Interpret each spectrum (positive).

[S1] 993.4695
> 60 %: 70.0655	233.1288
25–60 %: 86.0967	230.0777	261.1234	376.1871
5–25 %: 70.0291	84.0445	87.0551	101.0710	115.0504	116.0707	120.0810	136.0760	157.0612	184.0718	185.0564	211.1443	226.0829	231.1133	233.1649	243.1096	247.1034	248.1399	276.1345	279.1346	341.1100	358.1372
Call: C47H65N10O14+; most likely C47H64N10O14 as [M+H]+. No structure assigned. Likely class: Polypeptides. tR 6.9 min.
Fragment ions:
- m/z 70.0291 C3H4NO+
- m/z 70.0655 C4H8N+
- m/z 84.0445 C4H6NO+
- m/z 86.0967 C5H12N+
- m/z 87.0551 C3H7N2O+
- m/z 101.0710 C4H9N2O+
- m/z 115.0504 C4H7N2O2+
- m/z 116.0707 C5H10NO2+
- m/z 120.0810 C8H10N+
- m/z 136.0760 C8H10NO+
- m/z 157.0612 C6H9N2O3+
- m/z 184.0718 C7H10N3O3+
- m/z 211.1443 C11H19N2O2+
- m/z 230.0777 C8H12N3O5+
- m/z 231.1133 C13H15N2O2+
- m/z 233.1288 C13H17N2O2+
- m/z 233.1649 C14H21N2O+
- m/z 247.1034 C8H15N4O5+
- m/z 248.1399 C13H18N3O2+
- m/z 261.1234 C14H17N2O3+
- m/z 276.1345 C14H18N3O3+
- m/z 279.1346 C14H19N2O4+
- m/z 376.1871 C19H26N3O5+

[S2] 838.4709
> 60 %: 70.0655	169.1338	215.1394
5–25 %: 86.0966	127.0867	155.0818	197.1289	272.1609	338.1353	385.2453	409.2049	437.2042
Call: C38H64N9O12+; most likely C38H60N8O12 as [M+NH4]+. No structure assigned. tR 6.9 min.
Fragment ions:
- m/z 70.0655 C4H8N+
- m/z 86.0966 C5H12N+
- m/z 127.0867 C6H11N2O+
- m/z 155.0818 C7H11N2O2+
- m/z 169.1338 C9H17N2O+
- m/z 197.1289 C10H17N2O2+
- m/z 215.1394 C10H19N2O3+
- m/z 272.1609 C12H22N3O4+
- m/z 409.2049 C14H29N6O8+
Candidates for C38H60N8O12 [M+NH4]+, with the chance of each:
- CC(C)CC(NC(=O)C(NC(=O)C1CCCN1C(=O)C(CCC(=O)O)NC(=O)C1CCC(=O)N1)C(C)C)C(=O)NCC(=O)N1CCCC1C(=O)NC(C(=O)O)C(C)C (in silico) (0.21)
- something else (0.79)

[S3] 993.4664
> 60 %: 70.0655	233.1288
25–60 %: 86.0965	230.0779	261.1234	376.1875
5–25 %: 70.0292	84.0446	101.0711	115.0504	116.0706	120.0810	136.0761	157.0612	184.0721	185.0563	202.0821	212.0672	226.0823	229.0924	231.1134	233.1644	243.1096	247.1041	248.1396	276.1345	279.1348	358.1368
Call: C47H65N10O14+; most likely C47H64N10O14 as [M+H]+. No structure assigned. Likely class: Polypeptides. tR 6.9 min.
Fragment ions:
- m/z 70.0292 C3H4NO+
- m/z 70.0655 C4H8N+
- m/z 84.0446 C4H6NO+
- m/z 86.0965 C5H12N+
- m/z 101.0711 C4H9N2O+
- m/z 115.0504 C4H7N2O2+
- m/z 116.0706 C5H10NO2+
- m/z 120.0810 C8H10N+
- m/z 136.0761 C8H10NO+
- m/z 157.0612 C6H9N2O3+
- m/z 184.0721 C7H10N3O3+
- m/z 202.0821 C7H12N3O4+
- m/z 226.0823 C9H12N3O4+
- m/z 231.1134 C13H15N2O2+
- m/z 233.1288 C13H17N2O2+
- m/z 233.1644 C14H21N2O+
- m/z 247.1041 C8H15N4O5+
- m/z 248.1396 C13H18N3O2+
- m/z 261.1234 C14H17N2O3+
- m/z 276.1345 C14H18N3O3+

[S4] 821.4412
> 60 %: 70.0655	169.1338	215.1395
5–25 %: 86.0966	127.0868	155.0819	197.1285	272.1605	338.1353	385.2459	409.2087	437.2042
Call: C38H61N8O12+; most likely C38H60N8O12 as [M+H]+. No structure assigned. Likely class: Polypeptides. tR 6.9 min.
Fragment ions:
- m/z 70.0655 C4H8N+
- m/z 86.0966 C5H12N+
- m/z 127.0868 C6H11N2O+
- m/z 155.0819 C7H11N2O2+
- m/z 169.1338 C9H17N2O+
- m/z 197.1285 C10H17N2O2+
- m/z 215.1395 C10H19N2O3+
- m/z 272.1605 C12H22N3O4+
Candidates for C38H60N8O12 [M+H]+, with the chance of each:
- CC(C)CC(NC(=O)C(NC(=O)C1CCCN1C(=O)C(CCC(=O)O)NC(=O)C1CCC(=O)N1)C(C)C)C(=O)NCC(=O)N1CCCC1C(=O)NC(C(=O)O)C(C)C (in silico) (0.19)
- something else (0.81)

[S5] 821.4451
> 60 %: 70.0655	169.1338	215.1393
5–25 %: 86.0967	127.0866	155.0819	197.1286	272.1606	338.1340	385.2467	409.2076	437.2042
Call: C38H61N8O12+; most likely C38H60N8O12 as [M+H]+. No structure assigned. tR 7.0 min.
Fragment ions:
- m/z 70.0655 C4H8N+
- m/z 86.0967 C5H12N+
- m/z 127.0866 C6H11N2O+
- m/z 155.0819 C7H11N2O2+
- m/z 169.1338 C9H17N2O+
- m/z 197.1286 C10H17N2O2+
- m/z 215.1393 C10H19N2O3+
- m/z 272.1606 C12H22N3O4+
- m/z 385.2467 C19H29N8O+
Candidates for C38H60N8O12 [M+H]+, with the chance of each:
- CC(C)CC(NC(=O)C(NC(=O)C1CCCN1C(=O)C(CCC(=O)O)NC(=O)C1CCC(=O)N1)C(C)C)C(=O)NCC(=O)N1CCCC1C(=O)NC(C(=O)O)C(C)C (in silico) (0.19)
- something else (0.81)

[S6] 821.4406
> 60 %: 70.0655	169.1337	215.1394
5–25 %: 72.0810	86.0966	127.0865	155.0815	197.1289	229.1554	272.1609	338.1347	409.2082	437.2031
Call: C38H61N8O12+; most likely C38H60N8O12 as [M+H]+. No structure assigned. Likely class: Polypeptides. tR 7.0 min.
Fragment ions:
- m/z 70.0655 C4H8N+
- m/z 72.0810 C4H10N+
- m/z 86.0966 C5H12N+
- m/z 127.0865 C6H11N2O+
- m/z 155.0815 C7H11N2O2+
- m/z 169.1337 C9H17N2O+
- m/z 197.1289 C10H17N2O2+
- m/z 215.1394 C10H19N2O3+
- m/z 229.1554 C11H21N2O3+
- m/z 272.1609 C12H22N3O4+
- m/z 338.1347 C15H20N3O6+
Candidates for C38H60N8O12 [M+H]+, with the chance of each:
- CC(C)CC(NC(=O)C(NC(=O)C1CCCN1C(=O)C(CCC(=O)O)NC(=O)C1CCC(=O)N1)C(C)C)C(=O)NCC(=O)N1CCCC1C(=O)NC(C(=O)O)C(C)C (in silico) (0.19)
- something else (0.81)

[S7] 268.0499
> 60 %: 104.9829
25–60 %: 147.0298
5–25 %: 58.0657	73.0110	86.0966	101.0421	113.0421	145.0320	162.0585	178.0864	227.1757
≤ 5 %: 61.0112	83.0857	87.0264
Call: C9H18NO2S3+; most likely C9H17NO2S3 as [M+H]+. No structure assigned. Likely class: Carboxylic acids and derivatives. tR 7.1 min.
Fragment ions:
- m/z 58.0657 C3H8N+
- m/z 61.0112 C2H5S+
- m/z 73.0110 C3H5S+ (loss of C6H13NO2S2)
- m/z 83.0857 C6H11+ (loss of C3H7NO2S3)
- m/z 86.0966 C5H12N+ (loss of C4H6O2S3)
- m/z 87.0264 C4H7S+ (loss of C5H11NO2S2)
- m/z 101.0421 C5H9S+ (loss of C4H9NO2S2)
- m/z 104.9829 C3H5S2+ (loss of C6H13NO2S)
- m/z 113.0421 C6H9S+ (loss of C3H9NO2S2)
- m/z 145.0320 C6H9O2S+ (loss of C3H9NS2)
- m/z 147.0298 C6H11S2+ (loss of C3H7NO2S)
- m/z 162.0585 C6H12NO2S+ (loss of C3H6S2)
Candidates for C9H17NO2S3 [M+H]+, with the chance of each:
- C=CCSSC(CC)SCC(N)C(=O)O (in silico) (0.17)
- something else (0.83)

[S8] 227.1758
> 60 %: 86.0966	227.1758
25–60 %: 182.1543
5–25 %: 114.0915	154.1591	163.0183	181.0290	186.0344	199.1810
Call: Ion formula C12H23N2O2+; adduct and structure open. Likely class: Carboxylic acids and derivatives. tR 7.1 min.
Fragment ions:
- m/z 86.0966 C5H12N+ (loss of C7H11NO2)
- m/z 114.0915 C6H12NO+ (loss of C6H11NO)
- m/z 154.1591 C10H20N+ (loss of C2H3NO2)
- m/z 182.1543 C11H20NO+ (loss of CH3NO)
- m/z 199.1810 C11H23N2O+ (loss of CO)
- m/z 227.1758 C12H23N2O2+ precursor

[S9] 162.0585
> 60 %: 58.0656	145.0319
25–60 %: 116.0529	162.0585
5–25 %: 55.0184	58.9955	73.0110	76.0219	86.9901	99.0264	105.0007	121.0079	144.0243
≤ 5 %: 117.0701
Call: Ion formula C6H12NO2S+; adduct and structure open. Likely class: Carboxylic acids and derivatives. tR 7.1 min.
Fragment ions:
- m/z 55.0184 C3H3O+ (loss of C3H9NOS)
- m/z 58.0656 C3H8N+ (loss of C3H4O2S)
- m/z 58.9955 C2H3S+ (loss of C4H9NO2)
- m/z 73.0110 C3H5S+ (loss of C3H7NO2)
- m/z 76.0219 C2H6NS+ (loss of C4H6O2)
- m/z 86.9901 C3H3OS+ (loss of C3H9NO)
- m/z 99.0264 C5H7S+ (loss of CH5NO2)
- m/z 105.0007 C3H5O2S+ (loss of C3H7N)
- m/z 116.0529 C5H10NS+ (loss of CH2O2)
- m/z 145.0319 C6H9O2S+ (loss of NH3)
- m/z 162.0585 C6H12NO2S+ precursor

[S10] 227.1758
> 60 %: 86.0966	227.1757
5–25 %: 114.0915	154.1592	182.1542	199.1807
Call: Ion formula C12H23N2O2+; adduct and structure open. Likely class: Carboxylic acids and derivatives. tR 7.2 min.
Fragment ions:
- m/z 86.0966 C5H12N+ (loss of C7H11NO2)
- m/z 114.0915 C6H12NO+ (loss of C6H11NO)
- m/z 154.1592 C10H20N+ (loss of C2H3NO2)
- m/z 182.1542 C11H20NO+ (loss of CH3NO)
- m/z 199.1807 C11H23N2O+ (loss of CO)
- m/z 227.1757 C12H23N2O2+ precursor

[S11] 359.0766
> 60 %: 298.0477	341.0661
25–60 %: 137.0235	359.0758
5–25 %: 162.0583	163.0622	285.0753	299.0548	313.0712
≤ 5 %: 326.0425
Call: C18H15O8+; most likely C18H14O8 as [M+H]+. No structure assigned. tR 7.2 min.
Fragment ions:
- m/z 137.0235 C7H5O3+
- m/z 285.0753 C16H13O5+ (loss of C2H2O3)
- m/z 298.0477 C16H10O6+•
- m/z 299.0548 C16H11O6+ (loss of C2H4O2)
- m/z 313.0712 C17H13O6+ (loss of CH2O2)
- m/z 341.0661 C18H13O7+ (loss of H2O)
- m/z 359.0758 C18H15O8+ precursor

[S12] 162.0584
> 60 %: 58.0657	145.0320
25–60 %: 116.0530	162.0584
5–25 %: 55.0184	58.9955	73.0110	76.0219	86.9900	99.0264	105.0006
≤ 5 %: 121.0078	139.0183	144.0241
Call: Ion formula C6H12NO2S+; adduct and structure open. Likely class: Carboxylic acids and derivatives. tR 7.2 min.
Fragment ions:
- m/z 55.0184 C3H3O+ (loss of C3H9NOS)
- m/z 58.0657 C3H8N+ (loss of C3H4O2S)
- m/z 58.9955 C2H3S+ (loss of C4H9NO2)
- m/z 73.0110 C3H5S+ (loss of C3H7NO2)
- m/z 76.0219 C2H6NS+ (loss of C4H6O2)
- m/z 86.9900 C3H3OS+ (loss of C3H9NO)
- m/z 99.0264 C5H7S+ (loss of CH5NO2)
- m/z 105.0006 C3H5O2S+ (loss of C3H7N)
- m/z 116.0530 C5H10NS+ (loss of CH2O2)
- m/z 145.0320 C6H9O2S+ (loss of NH3)
- m/z 162.0584 C6H12NO2S+ precursor

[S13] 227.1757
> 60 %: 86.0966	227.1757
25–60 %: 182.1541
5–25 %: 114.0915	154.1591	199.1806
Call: Ion formula C12H23N2O2+; adduct and structure open. Likely class: Carboxylic acids and derivatives. tR 7.4 min.
Fragment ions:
- m/z 86.0966 C5H12N+ (loss of C7H11NO2)
- m/z 114.0915 C6H12NO+ (loss of C6H11NO)
- m/z 154.1591 C10H20N+ (loss of C2H3NO2)
- m/z 182.1541 C11H20NO+ (loss of CH3NO)
- m/z 199.1806 C11H23N2O+ (loss of CO)
- m/z 227.1757 C12H23N2O2+ precursor

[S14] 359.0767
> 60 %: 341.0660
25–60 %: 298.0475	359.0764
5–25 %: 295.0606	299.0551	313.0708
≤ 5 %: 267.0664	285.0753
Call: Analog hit: 7,9-dimethoxy-6-(4-methoxyphenyl)-[1,3]dioxolo[4,5-g]chromen-8-one | COc1ccc(-c2oc3cc4c(c(OC)c3c(=O)c2OC)OCO4)cc1 | [M+H]+ | delta +1.9793 | +O -CH2. Likely C18H14O8, observed as [M+H]+. The formula is firmer than the structure. tR 7.4 min.
Fragment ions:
- m/z 267.0664 C16H11O4+ (loss of C2H4O4)
- m/z 285.0753 C16H13O5+ (loss of C2H2O3)
- m/z 295.0606 C17H11O5+ (loss of CH2O2 + H2O)
- m/z 298.0475 C16H10O6+•
- m/z 299.0551 C16H11O6+ (loss of C2H4O2)
- m/z 313.0708 C17H13O6+ (loss of CH2O2)
- m/z 341.0660 C18H13O7+ (loss of H2O)
- m/z 359.0764 C18H15O8+ precursor

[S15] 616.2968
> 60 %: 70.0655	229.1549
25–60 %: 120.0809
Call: C30H42N5O9+; most likely C30H41N5O9 as [M+H]+. No structure assigned. tR 7.4 min.
Fragment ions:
- m/z 70.0655 C4H8N+
- m/z 120.0809 C8H10N+
- m/z 229.1549 C11H21N2O3+
Candidates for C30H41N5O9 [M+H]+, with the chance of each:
- CCC(C)C(NC(=O)C1CCCN1C(=O)C(Cc1ccccc1)NC(=O)C(CCC(=O)O)NC(=O)C1CCC(=O)N1)C(=O)O (in silico) (0.12)
- CC(C)CC(NC(=O)C1CCCN1C(=O)C(Cc1ccccc1)NC(=O)C(CCC(=O)O)NC(=O)C1CCC(=O)N1)C(=O)O (in silico) (0.09)
- something else (0.79)

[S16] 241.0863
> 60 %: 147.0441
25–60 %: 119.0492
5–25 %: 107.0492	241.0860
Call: Ion formula C15H13O3+; adduct and structure open. tR 7.5 min.
Fragment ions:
- m/z 107.0492 C7H7O+ (loss of C8H6O2)
- m/z 119.0492 C8H7O+ (loss of C7H6O2)
- m/z 147.0441 C9H7O2+ (loss of C6H6O)
- m/z 241.0860 C15H13O3+ precursor

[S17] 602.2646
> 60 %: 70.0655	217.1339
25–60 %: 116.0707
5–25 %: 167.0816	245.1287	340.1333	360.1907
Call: C29H40N5O7S+; most likely C29H39N5O7S as [M+H]+. No structure assigned. Likely class: Polypeptides. tR 7.5 min.
Fragment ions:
- m/z 70.0655 C4H8N+
- m/z 116.0707 C5H10NO2+
- m/z 167.0816 C8H11N2O2+
- m/z 217.1339 C13H17N2O+
- m/z 245.1287 C14H17N2O2+
- m/z 340.1333 C15H22N3O4S+
- m/z 360.1907 C11H30N5O6S+
Candidates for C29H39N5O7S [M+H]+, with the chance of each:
- CSCCC(NC(=O)C1CCC(=O)N1)C(=O)N1CCCC1C(=O)NC(Cc1ccccc1)C(=O)N1CCCC1C(=O)O (in silico) (0.21)
- something else (0.79)

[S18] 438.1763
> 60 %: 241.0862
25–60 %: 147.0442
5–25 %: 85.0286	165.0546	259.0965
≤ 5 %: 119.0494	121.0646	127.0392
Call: C21H28NO9+; most likely C21H24O9 as [M+NH4]+. No structure assigned. Likely class: Stilbenes. tR 7.6 min.
Fragment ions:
- m/z 85.0286 C4H5O2+
- m/z 119.0494 C8H7O+
- m/z 121.0646 C8H9O+
- m/z 127.0392 C6H7O3+
- m/z 147.0442 C9H7O2+
- m/z 165.0546 C9H9O3+
- m/z 241.0862 C15H13O3+ (loss of C6H15NO6)
- m/z 259.0965 C15H15O4+ (loss of C6H13NO5)

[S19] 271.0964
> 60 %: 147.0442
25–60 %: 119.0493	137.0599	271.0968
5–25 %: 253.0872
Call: Ion formula C16H15O4+; adduct and structure open. tR 7.6 min.
Fragment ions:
- m/z 119.0493 C8H7O+ (loss of C8H8O3)
- m/z 137.0599 C8H9O2+ (loss of C8H6O2)
- m/z 147.0442 C9H7O2+ (loss of C7H8O2)
- m/z 253.0872 C16H13O3+ (loss of H2O)
- m/z 271.0968 C16H15O4+ precursor

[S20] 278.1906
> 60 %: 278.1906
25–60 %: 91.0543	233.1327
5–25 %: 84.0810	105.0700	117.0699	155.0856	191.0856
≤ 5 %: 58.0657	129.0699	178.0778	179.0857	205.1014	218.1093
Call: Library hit: Amitriptyline; C20H23N; [M+H]+; C(CC=C1c2ccccc2CCc2ccccc21)N(C)C. A positional isomer or stereoisomer could give the same spectrum. tR 7.7 min.
Fragment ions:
- m/z 58.0657 C3H8N+ dimethyliminium
- m/z 84.0810 C5H10N+ (loss of C15H14)
- m/z 91.0543 C7H7+ benzyl/tropylium
- m/z 105.0700 C8H9+ (loss of C12H15N)
- m/z 117.0699 C9H9+ (loss of C11H15N)
- m/z 129.0699 C10H9+ (loss of C10H15N)
- m/z 155.0856 C12H11+ (loss of C8H13N)
- m/z 179.0857 C14H11+ (loss of C6H13N)
- m/z 191.0856 C15H11+ (loss of C5H13N)
- m/z 205.1014 C16H13+ (piece *C=C1c2ccccc2CCc2ccccc21)
- m/z 218.1093 C17H14+•
- m/z 233.1327 C18H17+ (loss of C2H7N)
- m/z 278.1906 C20H24N+ precursor

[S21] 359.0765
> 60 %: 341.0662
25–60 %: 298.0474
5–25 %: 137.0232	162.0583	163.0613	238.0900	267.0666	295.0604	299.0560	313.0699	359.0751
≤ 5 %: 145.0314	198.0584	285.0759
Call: C18H15O8+; most likely C18H14O8 as [M+H]+. No structure assigned. tR 7.7 min.
Fragment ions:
- m/z 137.0232 C7H5O3+
- m/z 285.0759 C16H13O5+ (loss of C2H2O3)
- m/z 295.0604 C17H11O5+ (loss of CH2O2 + H2O)
- m/z 298.0474 C16H10O6+•
- m/z 299.0560 C16H11O6+ (loss of C2H4O2)
- m/z 341.0662 C18H13O7+ (loss of H2O)
- m/z 359.0751 C18H15O8+ precursor

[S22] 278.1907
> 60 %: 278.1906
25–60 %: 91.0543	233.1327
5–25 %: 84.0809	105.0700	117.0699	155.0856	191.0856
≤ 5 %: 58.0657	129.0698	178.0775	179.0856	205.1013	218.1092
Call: Neutral formula C20H23N ([M+H]+); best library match Amitriptyline, SMILES CN(C)CCC=C1c2ccccc2CCc2ccccc21. tR 7.7 min.
Fragment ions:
- m/z 58.0657 C3H8N+ dimethyliminium
- m/z 84.0809 C5H10N+ (loss of C15H14)
- m/z 91.0543 C7H7+ benzyl/tropylium
- m/z 105.0700 C8H9+ (loss of C12H15N)
- m/z 117.0699 C9H9+ (loss of C11H15N)
- m/z 129.0698 C10H9+ (loss of C10H15N)
- m/z 155.0856 C12H11+ (loss of C8H13N)
- m/z 179.0856 C14H11+ (loss of C6H13N)
- m/z 191.0856 C15H11+ (loss of C5H13N)
- m/z 205.1013 C16H13+ (piece *C=C1c2ccccc2CCc2ccccc21)
- m/z 218.1092 C17H14+•
- m/z 233.1327 C18H17+ (loss of C2H7N)
- m/z 278.1906 C20H24N+ precursor

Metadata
Sample origin: Bacteroides thetaiotaomicron
Instrument: Q Exactive
Time: 0 h
Extract: C18 SPE, methanol-water (1:1)
Medium: PSB
Strain: VPI-5482
Method: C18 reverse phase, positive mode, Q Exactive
Treatment: Onions extract
Dataset: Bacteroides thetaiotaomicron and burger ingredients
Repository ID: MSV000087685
